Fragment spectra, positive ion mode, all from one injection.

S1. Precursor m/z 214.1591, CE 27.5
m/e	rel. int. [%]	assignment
172.1121	100	C12H14N+ loss of C3H6
214.1592	99	C15H20N+ precursor
131.0858	42	C10H11+ loss of C5H9N
171.1044	41	C12H13N+•
197.1327	39	C15H17+ loss of NH3
157.0887	29	C11H11N+•
155.0857	11	C12H11+ loss of C3H9N
145.1013	11	C11H13+ loss of C4H7N
157.1014	10	C12H13+ loss of C3H7N
182.1092	10	C14H14+•
Annotation: The ion is C15H20N+.

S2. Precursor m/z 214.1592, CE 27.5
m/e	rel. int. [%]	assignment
172.1122	100	C12H14N+ loss of C3H6
214.1591	93	C15H20N+ precursor
171.1043	43	C12H13N+•
131.0857	39	C10H11+ loss of C5H9N
157.0887	29	C11H11N+•
197.1327	29	C15H17+ loss of NH3
130.0780	12	C10H10+•
158.0965	12	C11H12N+ loss of C4H8
145.1014	11	C11H13+ loss of C4H7N
157.1013	9	C12H13+ loss of C3H7N
Annotation: The ion is C15H20N+.

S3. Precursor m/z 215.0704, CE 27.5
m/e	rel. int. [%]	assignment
215.0704	100	C13H11O3+ precursor
131.0494	49	C9H7O+ loss of C4H4O2
141.0700	43	C11H9+ loss of C2H2O3
68.9979	31	C3HO2+
187.0756	28	C12H11O2+ loss of CO
169.0649	24	C12H9O+ loss of CH2O2
103.0547	11	C8H7+
129.0701	10	C10H9+ loss of C3H2O3
197.0598	9	C13H9O2+ loss of H2O
155.0491	7	C11H7O+ loss of C2H4O2
Annotation: Likely formula C13H10O3 ([M+H]+, ion C13H11O3+).

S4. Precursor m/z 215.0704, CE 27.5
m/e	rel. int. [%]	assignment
215.0705	100	C13H11O3+ precursor
131.0494	86	C9H7O+ loss of C4H4O2
141.0701	70	C11H9+ loss of C2H2O3
187.0757	59	C12H11O2+ loss of CO
68.9980	43	C3HO2+
169.0651	37	C12H9O+ loss of CH2O2
103.0548	25	C8H7+
129.0702	16	C10H9+ loss of C3H2O3
197.0601	15	C13H9O2+ loss of H2O
115.0547	11	C9H7+
Annotation: Likely formula C13H10O3 ([M+H]+, ion C13H11O3+).

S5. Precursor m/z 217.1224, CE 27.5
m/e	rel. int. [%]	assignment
121.0651	100	C8H9O+ loss of C6H8O
81.0706	69	C6H9+
155.0705	67
111.0445	60	C6H7O2+
217.1228	50	C14H17O2+ precursor
83.0498	47	C5H7O+
109.0652	44	C7H9O+
173.0814	38
199.1120	36	C14H15O+ loss of H2O
79.0549	31	C6H7+
Annotation: The ion is C14H17O2+.

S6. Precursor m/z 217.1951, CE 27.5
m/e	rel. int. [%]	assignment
217.1951	100	C16H25+ precursor
161.1326	61	C12H17+ loss of C4H8
95.0861	51	C7H11+
109.1016	50	C8H13+
105.0703	49	C8H9+
119.0858	46	C9H11+ loss of C7H14
155.0704	38
81.0706	33	C6H9+
107.0859	31	C8H11+
121.1014	30	C9H13+ loss of C7H12
Annotation: The ion is C16H25+.

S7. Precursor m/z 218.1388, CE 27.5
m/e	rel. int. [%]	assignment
218.1387	100	C10H20NO4+ precursor
158.1177	17	C8H16NO2+ loss of C2H4O2
98.0969	10	C6H12N+
102.0919	6	C5H12NO+
200.1284	4	C10H18NO3+ loss of H2O
113.0599	4	C6H9O2+
72.0816	4	C4H10N+
95.0497	2	C6H7O+
55.0188	2	C3H3O+
58.0658	2	C3H8N+
Annotation: The ion is C10H20NO4+.

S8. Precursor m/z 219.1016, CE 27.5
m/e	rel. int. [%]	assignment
189.0910	100	C12H13O2+ loss of CH2O
219.1016	94	C13H15O3+ precursor
174.0676	81	C11H10O2+•
131.0857	46	C10H11+ loss of C3H4O3
201.0910	42	C13H13O2+ loss of H2O
129.0701	40	C10H9+ loss of C3H6O3
141.0699	40	C11H9+ loss of C2H6O3
159.0806	27	C11H11O+ loss of C2H4O2
157.0650	23	C11H9O+ loss of C2H6O2
158.0728	22	C11H10O+•
Annotation: The ion is C13H15O3+.

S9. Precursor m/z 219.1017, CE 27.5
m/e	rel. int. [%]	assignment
219.1018	100	C13H15O3+ precursor
189.0912	96	C12H13O2+ loss of CH2O
174.0678	82	C11H10O2+•
129.0702	46	C10H9+ loss of C3H6O3
201.0913	42	C13H13O2+ loss of H2O
131.0857	40	C10H11+ loss of C3H4O3
141.0699	39	C11H9+ loss of C2H6O3
159.0807	28	C11H11O+ loss of C2H4O2
158.0728	24	C11H10O+•
157.0651	24	C11H9O+ loss of C2H6O2
Annotation: The ion is C13H15O3+.

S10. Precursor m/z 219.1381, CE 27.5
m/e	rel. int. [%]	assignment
95.0861	100	C7H11+
105.0704	65	C8H9+
173.1327	41	C13H17+ loss of CH2O2
131.0858	33	C10H11+ loss of C4H8O2
201.1276	28	C14H17O+ loss of H2O
219.1392	21	C14H19O2+ precursor
145.1013	20	C11H13+ loss of C3H6O2
93.0705	20	C7H9+
157.1014	20	C12H13+ loss of C2H6O2
67.0551	18	C5H7+
Annotation: The ion is C14H19O2+.

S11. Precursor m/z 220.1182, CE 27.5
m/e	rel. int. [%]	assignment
90.0556	100	C3H8NO2+
202.1075	26	C9H16NO4+ loss of H2O
220.1183	25	C9H18NO5+ precursor
72.0452	19	C3H6NO+
184.0970	18	C9H14NO3+ loss of 2 H2O
124.0760	18	C7H10NO+ loss of C2H8O4
98.0242	18	C4H4NO2+
116.0346	13	C4H6NO3+ from *C(=O)NCCC(=O)O
85.0656	11	C5H9O+
103.0759	8	C5H11O2+ from *C(O)C(C)(C)CO
Annotation: Level 2: pantothenic acid | C9H17NO5 | [M+H]+ | CC(C)(CO)C(O)C(=O)NCCC(=O)O. (Organic oxygen compounds / Organooxygen compounds).

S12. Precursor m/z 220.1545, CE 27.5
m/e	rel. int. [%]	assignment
188.1283	100	C9H18NO3+ loss of CH4O
220.1550	75	C10H22NO4+ precursor
116.1074	74	C6H14NO+
90.0556	51	C3H8NO2+
128.1073	50	C7H14NO+ loss of C3H8O3
143.0705	44	C7H11O3+ loss of C3H11NO
83.0499	40	C5H7O+
98.0970	26	C6H12N+
115.0757	25	C6H11O2+
97.0654	24	C6H9O+
Annotation: Likely formula C10H21NO4 ([M+H]+, ion C10H22NO4+).

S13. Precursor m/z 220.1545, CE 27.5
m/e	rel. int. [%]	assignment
188.1283	100	C9H18NO3+ loss of CH4O
116.1074	100	C6H14NO+
220.1545	82	C10H22NO4+ precursor
128.1073	57	C7H14NO+ loss of C3H8O3
143.0704	57	C7H11O3+ loss of C3H11NO
83.0498	42	C5H7O+
111.0445	34	C6H7O2+
98.0970	30	C6H12N+
97.0654	28	C6H9O+
125.0599	19	C7H9O2+ loss of C3H13NO2
Annotation: Likely formula C10H21NO4 ([M+H]+, ion C10H22NO4+).

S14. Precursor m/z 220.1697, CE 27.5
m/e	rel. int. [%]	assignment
220.1698	100	C14H22NO+ precursor
176.1435	29	C12H18N+ loss of C2H4O
118.0655	10	C8H8N+
162.0915	6	C10H12NO+ loss of C4H10
176.1078	4	C11H14NO+ loss of C3H8
190.1227	3	C12H16NO+ loss of C2H6
132.0808	3	C9H10N+ loss of C5H12O
146.0963	3	C10H12N+ loss of C4H10O
177.1150	2
116.1073	1	C6H14NO+
Annotation: Likely formula C14H21NO ([M+H]+, ion C14H22NO+).
Structure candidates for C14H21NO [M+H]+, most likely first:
4-(4-butylphenyl)morpholine, CCCCc1ccc(N2CCOCC2)cc1: 14%
4-[4-(2-methylpropyl)phenyl]morpholine, CC(C)Cc1ccc(N2CCOCC2)cc1: 5%
4-[3-(2-methylpropyl)phenyl]morpholine, CC(C)Cc1cccc(N2CCOCC2)c1: 4%
something else: 77%

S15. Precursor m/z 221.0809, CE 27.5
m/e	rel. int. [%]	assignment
221.0810	100	C12H13O4+ precursor
206.0575	66	C11H10O4+•
178.0625	13	C10H10O3+•
135.0442	13	C8H7O2+ loss of C4H6O2
177.0547	6	C10H9O3+ loss of C2H4O
191.0342	5	C10H7O4+ loss of C2H6
163.0392	5	C9H7O3+ loss of C3H6O
151.0392	4	C8H7O3+ loss of C4H6O
203.1802	3
81.0706	3	C6H9+
Annotation: The ion is C12H13O4+. Likely class: Benzopyrans.

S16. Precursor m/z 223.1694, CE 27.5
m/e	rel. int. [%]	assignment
223.1692	100	C14H23O2+ precursor
205.1588	77	C14H21O+ loss of H2O
107.0860	40	C8H11+
93.0705	36	C7H9+
91.0548	27	C7H7+
95.0861	26	C7H11+
163.1486	25	C12H19+ loss of C2H4O2
81.0707	25	C6H9+
121.1014	22	C9H13+
133.1014	21	C10H13+ loss of C4H10O2
Annotation: The ion is C14H23O2+.

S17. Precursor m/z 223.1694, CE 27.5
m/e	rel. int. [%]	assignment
223.1694	100	C14H23O2+ precursor
81.0706	50	C6H9+
95.0861	48	C7H11+
69.0708	43	C5H9+
121.1015	40	C9H13+
107.0861	34	C8H11+
93.0705	31	C7H9+
147.1169	26	C11H15+ loss of C3H8O2
205.1591	26	C14H21O+ loss of H2O
109.1016	25	C8H13+
Annotation: The ion is C14H23O2+.

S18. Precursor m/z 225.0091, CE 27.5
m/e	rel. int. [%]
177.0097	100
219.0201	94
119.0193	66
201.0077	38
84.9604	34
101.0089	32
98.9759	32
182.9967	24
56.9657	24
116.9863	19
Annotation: Unassigned.

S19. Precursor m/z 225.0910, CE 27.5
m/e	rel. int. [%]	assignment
225.0911	100	C15H13O2+ precursor
179.0856	21	C14H11+ loss of CH2O2
178.0779	17	C14H10+•
141.0700	13	C11H9+ loss of C4H4O2
91.0548	8	C7H7+
182.0728	7	C13H10O+•
154.0778	5	C12H10+•
181.0650	4	C13H9O+ loss of C2H4O
153.0698	3	C12H9+ loss of C3H4O2
115.0544	2	C9H7+
Annotation: Likely formula C15H12O2 ([M+H]+, ion C15H13O2+).

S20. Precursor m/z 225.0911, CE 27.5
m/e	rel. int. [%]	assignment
225.0912	100	C15H13O2+ precursor
179.0857	19	C14H11+ loss of CH2O2
178.0779	15	C14H10+•
141.0699	12	C11H9+ loss of C4H4O2
182.0728	7	C13H10O+•
91.0549	6	C7H7+
154.0777	4	C12H10+•
181.0646	3	C13H9O+ loss of C2H4O
153.0702	2	C12H9+ loss of C3H4O2
129.0702	2	C10H9+ loss of C5H4O2
Annotation: Likely formula C15H12O2 ([M+H]+, ion C15H13O2+).

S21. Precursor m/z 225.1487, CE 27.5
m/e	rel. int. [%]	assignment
99.0447	100	C5H7O2+
225.1483	58	C13H21O3+ precursor
95.0498	53	C6H7O+
107.0860	51	C8H11+
207.1382	45	C13H19O2+ loss of H2O
71.0500	45	C4H7O+
109.0653	45	C7H9O+
123.0808	45	C8H11O+
181.0861	44	C10H13O3+ loss of C3H8
91.0550	42	C7H7+
Annotation: The ion is C13H21O3+.

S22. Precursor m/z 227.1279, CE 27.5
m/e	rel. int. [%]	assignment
227.1278	100	C12H19O4+ precursor
163.1120	94	C11H15O+ loss of CH2O2 + H2O
135.1170	68	C10H15+ loss of C2H4O4
95.0861	61	C7H11+
93.0705	52	C7H9+
145.1014	47	C11H13+ loss of CH6O4
107.0860	42	C8H11+
79.0550	39	C6H7+
81.0706	31	C6H9+
67.0551	28	C5H7+
Annotation: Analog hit: Dihydroactinidiolide | CC1(C)CCCC2(C)OC(=O)C=C12 | [M+H]+ | delta +46.0055 | +CH2O2. Formula C12H18O4, [M+H]+. The formula is firmer than the structure.

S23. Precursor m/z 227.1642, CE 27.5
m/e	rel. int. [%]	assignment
95.0498	100	C6H7O+
133.1014	68	C10H13+ loss of C3H10O3
115.0757	45	C6H11O2+
99.0810	38	C6H11O+
153.0909	38	C9H13O2+ loss of C4H10O
181.0497	37
97.0653	30	C6H9O+
99.0445	27	C5H7O2+
167.0704	25
155.0703	23	C8H11O3+ loss of C5H12
Annotation: Likely formula C13H22O3 ([M+H]+, ion C13H23O3+).

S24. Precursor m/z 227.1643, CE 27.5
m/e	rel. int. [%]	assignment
95.0498	100	C6H7O+
133.1014	46	C10H13+ loss of C3H10O3
99.0810	35	C6H11O+
227.1641	34	C13H23O3+ precursor
153.0911	31	C9H13O2+ loss of C4H10O
93.0705	28	C7H9+
121.1016	26	C9H13+
107.0860	26	C8H11+
71.0500	24	C4H7O+
115.0759	22	C6H11O2+
Annotation: Likely formula C13H22O3 ([M+H]+, ion C13H23O3+).

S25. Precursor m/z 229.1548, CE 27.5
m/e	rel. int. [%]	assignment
229.1547	100	C11H21N2O3+ precursor
70.0659	40	C4H8N+
142.0864	31	C7H12NO2+ loss of C4H9NO
56.9657	12
98.9758	11
60.0816	7	C3H10N+
119.0187	7
58.0660	7	C3H8N+
61.0293	7	C2H5O2+
100.0762	7	C5H10NO+
Annotation: The ion is C11H21N2O3+. Likely class: Carboxylic acids and derivatives.
Structure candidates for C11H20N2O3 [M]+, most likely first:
Tmap, CC(C(=O)N1CCCC1C(=O)[O-])[N+](C)(C)C: 30%
something else: 70%

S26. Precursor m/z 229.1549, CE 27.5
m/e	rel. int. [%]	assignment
100.1126	100	C6H14N+
84.0451	83	C4H6NO+
212.1283	58	C11H18NO3+ loss of NH3
130.0501	49	C5H8NO3+ loss of C6H13N
229.1548	41	C11H21N2O3+ precursor
83.0862	24	C6H11+
69.0707	16	C5H9+
183.1493	16	C10H19N2O+ loss of CH2O2
134.0450	13
55.0550	9	C4H7+
Annotation: Likely formula C11H20N2O3 ([M+H]+, ion C11H21N2O3+). Likely class: Carboxylic acids and derivatives.
Structure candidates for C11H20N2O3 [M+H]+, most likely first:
2-amino-5-(cyclohexylamino)-5-oxopentanoic acid, NC(CCC(=O)NC1CCCCC1)C(=O)O: 49%
something else: 51%

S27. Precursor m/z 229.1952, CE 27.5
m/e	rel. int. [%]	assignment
229.1953	100	C17H25+ precursor
173.1327	31	C13H17+ loss of C4H8
119.0859	28	C9H11+
145.1013	27	C11H13+ loss of C6H12
159.1171	27	C12H15+ loss of C5H10
107.0860	27	C8H11+
121.1015	24	C9H13+
131.0858	23	C10H11+ loss of C7H14
109.1015	22	C8H13+
105.0704	21	C8H9+
Annotation: The ion is C17H25+.

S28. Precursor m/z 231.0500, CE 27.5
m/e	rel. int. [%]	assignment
69.0343	100	C4H5O+
85.0291	48	C4H5O2+
81.0342	41	C5H5O+
127.0392	23	C6H7O3+
97.0290	18	C5H5O2+
87.0084	18	C3H3O3+
99.0446	16	C5H7O2+
109.0288	16	C6H5O2+
53.0395	9	C4H5+
71.0500	8	C4H7O+
Annotation: The ion is C9H11O7+.
Structure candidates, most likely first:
O=C(O)CC(=O)OCC1OC(O)C(O)C(O)C1O as [M+H-2H2O]+: 44%
O=C1CC(=O)OC2C(O)C(O)OC(CO1)C2O as [M+H-H2O]+: 5%
something else: 51%

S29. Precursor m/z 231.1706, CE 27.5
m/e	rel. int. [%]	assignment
72.0816	100	C4H10N+
55.0551	11	C4H7+
69.0343	10	C4H5O+
86.0971	6	C5H12N+
81.0342	5	C5H5O+
85.0291	5	C4H5O2+
132.1021	4
98.9759	3
97.0290	3
127.0393	2
Annotation: Likely formula C11H22N2O3 ([M+H]+, ion C11H23N2O3+). Likely class: Carboxylic acids and derivatives.
Structure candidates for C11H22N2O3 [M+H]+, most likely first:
Valylleucine, CC(C)CC(NC(=O)C(N)C(C)C)C(=O)O: 8%
ValylIsoleucine, CCC(C)C(NC(=O)C(N)C(C)C)C(=O)O: 5%
something else: 87%

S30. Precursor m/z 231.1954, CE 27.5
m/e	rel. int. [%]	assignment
69.0343	100	C4H5O+
177.1639	54	C13H21+ loss of 3 H2O
95.0860	53	C7H11+
81.0342	44	C5H5O+
185.0708	38
107.0860	36	C8H11+
85.0291	35	C4H5O2+
81.0706	35	C6H9+
121.1015	34	C9H13+
99.0446	27	C5H7O2+
Annotation: Likely formula C13H26O3 ([M+H]+, ion C13H27O3+).

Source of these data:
Species named by the depositors: Amorpha fruticosa
Mass spectrometer: Q Exactive
Project: Reference metabolome of Amorpha fruticosa, several tissues, redundant spectra removed
